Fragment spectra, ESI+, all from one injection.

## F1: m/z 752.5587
752.560:999[C43H79NO7P+ precursor] 361.275:324[C23H37O3+] 392.293:219[C20H43NO4P+] 611.541:107[C41H71O3+ loss of C2H8NO4P] 484.291:22 307.302:18[C21H39O+] 734.551:17[C43H77NO6P+ loss of H2O] 294.315:15 203.179:11 466.332:10 269.226:10 579.538:7 201.163:6
Best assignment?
Lipid PE O-38:5 (C43H78NO7P, [M+H]+); chains and positions are not fixed. Retention 439 s.

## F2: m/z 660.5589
660.557:999[C41H74NO5+ precursor] 625.521:849[C41H69O4+ loss of H2O + NH3] 643.533:662[C41H71O5+ loss of NH3] 339.290:474[C21H39O3+] 337.275:165[C21H37O3+] 361.276:125[C23H37O3+] 287.235:92 313.271:83 363.285:62 203.185:58 135.116:47 269.224:45 311.267:45 159.114:29 387.278:25 259.237:25 177.161:24 189.167:20
Annotation?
Level 3: DG 38:5 | C41H70O5 | [M+NH4]+. Sum composition; the individual chains are not resolved. Retention 451 s.

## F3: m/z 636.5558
601.519:999[C39H69O4+ loss of H2O + NH3] 636.557:489[C39H74NO5+ precursor] 339.290:429[C21H39O3+] 337.275:364[C21H37O3+] 619.528:205 263.238:22 527.488:22
Annotation?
Head-group and chain ions give diacylglycerol: DG 18:1_18:2, C39H70O5, [M+NH4]+. Retention 456 s.

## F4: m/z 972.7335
972.729:999[C54H102NO13+ precursor] 954.721:655 630.620:598[C42H80NO2+] 264.270:120[C18H34N+] 612.613:113[C42H78NO+] 648.634:97[C42H82NO3+] 955.547:74 954.781:38 612.594:31[C38H78NO4+] 252.277:30 282.283:27 600.605:26 612.642:20 648.599:14
Identity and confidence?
C54H102NO13+ fits the precursor and fragments; [M+H]+ of C54H101NO13. Structure not assigned. Retention 458 s.

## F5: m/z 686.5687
651.533:999 669.550:707[C43H73O5+ loss of NH3] 339.289:480[C21H39O3+] 387.293:143[C25H39O3+] 295.242:113 313.252:101[C22H33O+] 201.163:99 135.118:61[C10H15+] 131.089:60 389.308:52[C25H41O3+] 337.278:48 231.170:40 187.152:36 215.180:26 669.515:23 159.114:22 145.105:21
Annotation?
Level 3: DG 40:6 | C43H72O5 | [M+NH4]+. Retention 462 s.

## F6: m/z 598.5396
563.506:999[C36H67O4+ loss of H2O + NH3] 581.504:223 339.289:180[C21H39O3+] 325.277:39 313.274:25
Best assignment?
Composition C36H72NO5+; not identified further. Retention 464 s.

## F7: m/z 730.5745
730.574:999[C41H81NO7P+ precursor] 339.290:373[C21H39O3+] 392.293:302[C20H43NO4P+] 589.566:89 589.549:65 184.077:24[C12H10NO+] 265.257:18 294.322:15 420.324:13 367.322:13 149.131:8
Best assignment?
Composition C41H81NO7P+; not identified further. Likely class: Glycerophospholipids. Retention 465 s.

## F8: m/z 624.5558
589.521:999[C38H69O4+ loss of H2O + NH3] 339.290:719[C21H39O3+] 624.558:505[C38H74NO5+ precursor] 325.272:381 337.272:262 607.514:230 327.289:187[C20H39O3+] 327.307:80[C24H39+] 135.117:34 607.409:24
Annotation?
C38H74NO5+; most likely C38H70O5 as [M+NH4]+. No structure assigned. Retention 466 s.

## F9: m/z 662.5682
627.538:999[C41H71O4+ loss of H2O + NH3] 662.575:949[C41H76NO5+ precursor] 645.548:558[C41H73O5+ loss of NH3] 339.291:432[C21H39O3+] 363.292:295[C23H39O3+] 365.307:101[C23H41O3+] 337.276:96[C21H37O3+] 289.253:65[C20H33O+] 644.621:37 553.498:23 644.588:23 95.087:21
Annotation?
[M+NH4]+ of DG 18:1_20:3, C41H72O5 (rule-based lipid annotation). Retention 469 s.

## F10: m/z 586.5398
551.505:999[C35H67O4+ loss of H2O + NH3] 313.275:907[C19H37O3+] 586.541:267[C35H72NO5+ precursor] 569.514:67[C35H69O5+ loss of NH3] 341.306:23 239.236:22
Identity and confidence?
Fragments are those of a diacylglycerol. Mass fits DG 16:0_16:0, C35H68O5, as [M+NH4]+. Retention 471 s.

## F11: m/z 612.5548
577.521:999[C37H69O4+ loss of H2O + NH3] 313.275:509[C19H37O3+] 339.290:505[C21H39O3+] 612.558:342[C37H74NO5+ precursor] 595.533:74[C37H71O5+ loss of NH3]
What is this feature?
Fragments are those of a diacylglycerol. Mass fits DG 16:0_18:1, C37H70O5, as [M+NH4]+. Retention 475 s.

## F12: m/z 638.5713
603.534:999[C39H71O4+ loss of H2O + NH3] 339.290:995[C21H39O3+] 638.571:418[C39H76NO5+ precursor] 621.548:101[C39H73O5+ loss of NH3] 265.255:27
Which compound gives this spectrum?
DG 18:1_18:1, C39H72O5, [M+NH4]+; diacylglycerol by its class-specific fragments. Retention 480 s.

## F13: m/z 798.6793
780.671:999[C47H90NO7+ loss of H2O] 618.618:433 264.269:245[C18H34N+] 391.284:137[C24H39O4+] 600.609:124[C41H78NO+ loss of C6H14O7] 184.073:83 636.635:51[C41H82NO3+ loss of C6H10O5] 149.023:34 739.525:33 602.624:33 282.279:23 279.157:20
Best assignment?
C47H92NO8+; most likely C47H91NO8 as [M+H]+. No structure assigned. Retention 483 s.

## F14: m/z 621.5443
603.541:999[C39H71O4+ loss of H2O] 603.595:414 263.256:149 604.415:113 339.281:113 262.257:74 341.294:57 341.309:57 262.242:25
What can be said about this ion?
Best ion formula, uncertain: C39H73O5+. Retention 487 s.

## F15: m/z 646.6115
628.606:999[C42H78NO2+ loss of H2O] 646.616:404[C42H80NO3+ precursor] 264.267:247 262.251:225 610.592:183[C42H76NO+ loss of 2 H2O] 282.280:49[C18H36NO+] 264.284:42 598.584:30 184.067:21 280.264:20
What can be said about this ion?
C42H80NO3+; most likely C42H79NO3 as [M+H]+. No structure assigned. Likely class: Sphingolipids. Retention 487 s.

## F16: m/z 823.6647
823.668:999[C46H93N2NaO6P+ precursor] 764.592:276[C43H84NNaO6P+ loss of C3H9N] 640.602:141[C41H79NNaO2+ loss of C5H14NO4P] 821.048:6
Which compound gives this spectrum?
C46H93N2NaO6P+; most likely C46H93N2O6P as [M+Na]+. No structure assigned. Retention 488 s.

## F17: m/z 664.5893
629.550:999[C41H73O4+ loss of H2O + NH3] 664.591:427[C41H78NO5+ precursor] 646.614:126 647.562:93[C41H75O5+ loss of NH3] 339.289:83[C21H39O3+] 367.324:77[C23H43O3+] 365.307:65[C23H41O3+] 337.276:59[C21H37O3+] 608.400:49 496.265:40 628.603:39 264.266:35 552.332:32
Best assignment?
C41H78NO5+; most likely C41H74O5 as [M+NH4]+. No structure assigned. Retention 491 s.

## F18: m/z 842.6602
842.665:999[C48H93NO8P+ precursor] 184.073:240[C5H15NO4P+] 784.591:61[C44H83NO8P+ loss of C4H10] 824.692:58 185.074:28 644.654:16 782.568:7
Annotation?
[M+H]+ of PC 40:2, C48H92NO8P (rule-based lipid annotation). Retention 496 s.

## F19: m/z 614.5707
579.534:999[C37H71O4+ loss of H2O + NH3] 341.304:462 313.273:379[C19H37O3+] 614.572:340[C37H76NO5+ precursor] 327.286:80 597.553:72 100.114:28 579.381:26 239.238:24 281.015:21
What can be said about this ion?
Level 3: DG 16:0_18:0 | C37H72O5 | [M+NH4]+. Retention 497 s.

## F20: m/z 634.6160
616.602:999[C41H78NO2+ loss of H2O] 262.253:391[C18H32N+] 634.615:270[C41H80NO3+ precursor] 598.591:98 250.253:64[C17H32N+] 280.266:53[C18H34NO+] 586.594:24 354.372:20
What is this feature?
C41H80NO3+; most likely C41H79NO3 as [M+H]+. No structure assigned. Retention 498 s.

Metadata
Method: QTOF positive mode
Run type: pooled QC
Project: Metabolomics Workbench ST000777 - GNPS - Metabolic Adaptations to Chronic and Acute Exercise in Overweight Adults (ATX-Study) preliminary data
Repository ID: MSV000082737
